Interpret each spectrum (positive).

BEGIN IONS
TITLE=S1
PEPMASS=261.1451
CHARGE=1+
84.0452 24 C4H6NO+ (C7H15NO4 lost)
86.0976 84 C5H12N+ (C6H9NO5 lost)
102.0556 3 C4H8NO2+ (C7H13NO3 lost)
104.1090 3
110.0671 3
130.0502 19 C5H8NO3+ (C6H13NO2 lost)
131.0510 3
132.1028 100 C6H14NO2+ (C5H7NO3 lost)
133.1072 6
142.0464 5
184.1023 3
198.1126 26
200.0903 7
242.1408 6
243.1364 8 C11H19N2O4+ (H2O lost)
244.1192 30 C11H18NO5+ (NH3 lost)
245.1190 5
261.1447 91 precursor
END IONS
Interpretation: [M+H]+, C11H20N2O5, C(C)(C)CC(N=C(O)CCC(N)C(=O)O)C(=O)O, gamma-Glutamylleucine [level 2] No standard was run, so an isomer is possible. Compound class: Organic acids and derivatives / Carboxylic acids and derivatives. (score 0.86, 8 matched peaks). RT = 189 s

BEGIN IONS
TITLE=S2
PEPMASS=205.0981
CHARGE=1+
85.0310 4
118.0645 12
130.0654 5 C9H8N+ (C2H5NO2 lost)
132.0830 3
144.0822 4 C10H10N+ (CH3NO2 lost)
146.0608 46 C9H8NO+ (C2H5NO lost)
147.0637 6
159.0939 10
160.0783 2
169.0901 2
170.0628 3
188.0715 100 C11H10NO2+ (NH3 lost)
189.0721 5
205.0993 10 precursor
END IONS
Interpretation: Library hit: Tryptophan; C11H12N2O2; [M+H]+; NC(Cc1c[nH]c2ccccc12)C(=O)O. The isomer O=C(O)CNCc1c[nH]c2ccccc12 fits about as well. Belongs to Organoheterocyclic compounds > Indoles and derivatives. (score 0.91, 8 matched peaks). RT = 169 s

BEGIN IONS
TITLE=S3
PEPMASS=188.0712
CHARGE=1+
109.0642 8
118.0656 34 C8H8N+ (C3H2O2 lost)
121.9666 9
127.0384 13
128.0439 7
141.9614 6
142.0656 7 C10H8N+ (CH2O2 lost)
143.0718 14
144.0816 26 C10H10N+ (CO2 lost)
145.9326 6
146.0613 81 C9H8NO+ (C2H2O lost)
146.1034 7
151.0750 7
163.9419 7
164.9413 6
170.0656 7
181.9540 15
188.0717 100 precursor
END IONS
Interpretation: Composition C11H10NO2+; not identified further. RT = 169 s

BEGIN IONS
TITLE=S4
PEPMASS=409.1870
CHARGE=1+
117.0687 3
118.0680 3
136.0616 3
142.0645 2
144.0822 7 C10H10N+
146.0604 20 C9H8NO+
147.0639 5
159.0914 4
170.0651 5
184.0698 3
188.0710 100 C11H10NO2+
189.0758 6
190.0874 2
205.0976 75 C11H13N2O2+
206.1041 11
227.0838 3
250.0946 5
251.1072 3
END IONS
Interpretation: Composition C22H25N4O4+; not identified further. Likely class: Indoles and derivatives. RT = 174 s

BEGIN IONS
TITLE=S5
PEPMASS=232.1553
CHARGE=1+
85.0296 43 C4H5O2+ (C7H17NO2 lost)
86.0307 1
95.0851 2
105.0628 2
115.0354 2
116.9267 2
121.0596 2
125.9634 2
128.9507 4
135.9467 1
142.1222 2
144.1044 4
147.9366 2
173.0830 21 C8H13O4+ (C3H9N lost)
190.9633 2
197.0765 3
215.1474 2
232.1549 100 precursor
END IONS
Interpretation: Level 3: CAR 4:0 | C11H21NO4 | [M+H]+. RT = 189 s

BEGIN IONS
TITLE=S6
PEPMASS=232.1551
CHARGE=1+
85.0298 59 C4H5O2+ (C7H17NO2 lost)
86.0072 3
86.0963 9 C5H12N+ (C6H10O4 lost)
98.9882 3
114.0556 4 C5H8NO2+ (C6H14O2 lost)
120.0637 4
138.9676 3
144.1023 4 C7H14NO2+ (C4H8O2 lost)
146.9603 5
147.9903 3
155.2050 3
170.0666 3
173.0826 22 C8H13O4+ (C3H9N lost)
192.9656 3
203.0417 4
213.0776 3
215.0967 5
232.1561 100 precursor
END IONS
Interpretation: Lipid: CAR 4:0 (C11H21NO4, [M+H]+). RT = 188 s

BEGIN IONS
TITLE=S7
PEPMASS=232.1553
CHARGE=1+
85.0294 80 C4H5O2+ (C7H17NO2 lost)
86.0378 2
144.9584 2
160.9872 2
173.0822 13 C8H13O4+ (C3H9N lost)
185.0746 2
190.9662 2
209.9470 2
215.1400 2
232.1546 100 precursor
END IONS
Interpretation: Composition C11H22NO4+; not identified further. Likely class: Fatty Acyls. RT = 129 s

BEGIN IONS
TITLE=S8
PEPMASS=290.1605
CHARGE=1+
85.0297 17 C4H5O2+
111.0431 29
121.0122 5
129.0563 18 C6H9O3+ (C7H15NO3 lost)
129.0825 6
144.1040 5
185.0719 7
186.0860 5
213.0717 25
214.0748 6
215.1316 6
221.0896 6
230.0529 6
230.0961 12
231.0922 25
271.1074 5
274.9604 5
290.1616 100 precursor
END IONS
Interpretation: CAR 6:1;O2, C13H23NO6, [M+H]+; acylcarnitine by its class-specific fragments. RT = 185 s

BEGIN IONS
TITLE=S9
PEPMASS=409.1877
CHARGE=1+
118.0667 10 C8H8N+
132.0799 4
133.0822 3
136.0644 5
144.0831 6
146.0603 28 C9H8NO+
170.0594 4
188.0712 100 C11H10NO2+
189.0746 9
190.0773 3
205.0970 94
206.0999 11
END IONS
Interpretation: Composition C22H25N4O4+; not identified further. Likely class: Indoles and derivatives. RT = 172 s

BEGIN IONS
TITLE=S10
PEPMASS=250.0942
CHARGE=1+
119.0346 3
136.0628 100 C5H6N5+ (C5H6O3 lost)
137.0630 11
232.0839 5 C10H10N5O2+ (H2O lost)
250.0949 55 precursor
END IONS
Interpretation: Composition C10H12N5O3+; not identified further. RT = 175 s.
Chance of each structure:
Adenosine, Nc1ncnc2c1ncn2C1OC(CO)C(O)C1O as [M+H-H2O]+ (0.30)
Nc1ncnc2c1ncn2C1OC(CO)=CC1O as [M+H]+ (0.07)
5-(6-aminopurin-9-yl)-3-hydroxyoxolane-2-carbaldehyde, Nc1ncnc2c1ncn2C1CC(O)C(C=O)O1 as [M+H]+ (0.05)
other (0.58)

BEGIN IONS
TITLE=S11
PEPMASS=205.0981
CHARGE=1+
115.0543 3 C9H7+ (C2H6N2O2 lost)
117.0584 3
118.0664 8 C8H8N+ (C3H5NO2 lost)
132.0827 6
142.0661 3 C10H8N+ (CH5NO2 lost)
143.0749 5
144.0810 11 C10H10N+ (CH3NO2 lost)
146.0612 44 C9H8NO+ (C2H5NO lost)
147.0651 3
159.0926 8 C10H11N2+ (CH2O2 lost)
170.0617 4 C11H8NO+ (H2O + NH3 lost)
188.0717 100 C11H10NO2+ (NH3 lost)
189.0756 7
205.0981 11 precursor
END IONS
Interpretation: Putatively Tryptophan (C11H12N2O2, [M+H]+): NC(Cc1c[nH]c2ccccc12)C(=O)O Ambiguous: O=C(O)CNCc1c[nH]c2ccccc12 fits too. (Indoles and derivatives). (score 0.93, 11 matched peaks). RT = 170 s

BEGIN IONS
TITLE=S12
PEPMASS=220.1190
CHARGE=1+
86.0997 2
87.0807 4 C5H11O+ (C4H7NO4 lost)
90.0553 42 C3H8NO2+ (C6H10O3 lost)
98.0257 9
100.0388 3
103.0734 4
116.0366 6
124.0792 8
130.0877 3
134.9511 2
141.0888 2
142.0861 6
160.0982 4 C7H14NO3+ (*CNC(=O)C(O)C(C)(C)CO)
166.0813 6
175.8873 3
184.0999 20
202.1070 34
220.1178 100 precursor
END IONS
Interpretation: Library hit: pantothenic acid; C9H17NO5; [M+H]+; CC(C)(CO)C(O)C(=O)NCCC(=O)O. (Organooxygen compounds). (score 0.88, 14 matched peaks). RT = 165 s

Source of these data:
Source: Mus musculus
Instrument: maXis 4G
Preparation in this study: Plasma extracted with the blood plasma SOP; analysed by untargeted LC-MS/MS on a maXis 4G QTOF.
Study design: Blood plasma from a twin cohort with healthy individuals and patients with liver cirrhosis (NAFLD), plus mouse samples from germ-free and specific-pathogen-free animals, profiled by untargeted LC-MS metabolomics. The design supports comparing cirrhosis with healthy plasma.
Sample metadata: group: germ-free mouse
Dataset: Nobel twin study blood plasma
Keywords: blood, serum, twins, NAFLD, Cirrhosis
Accession: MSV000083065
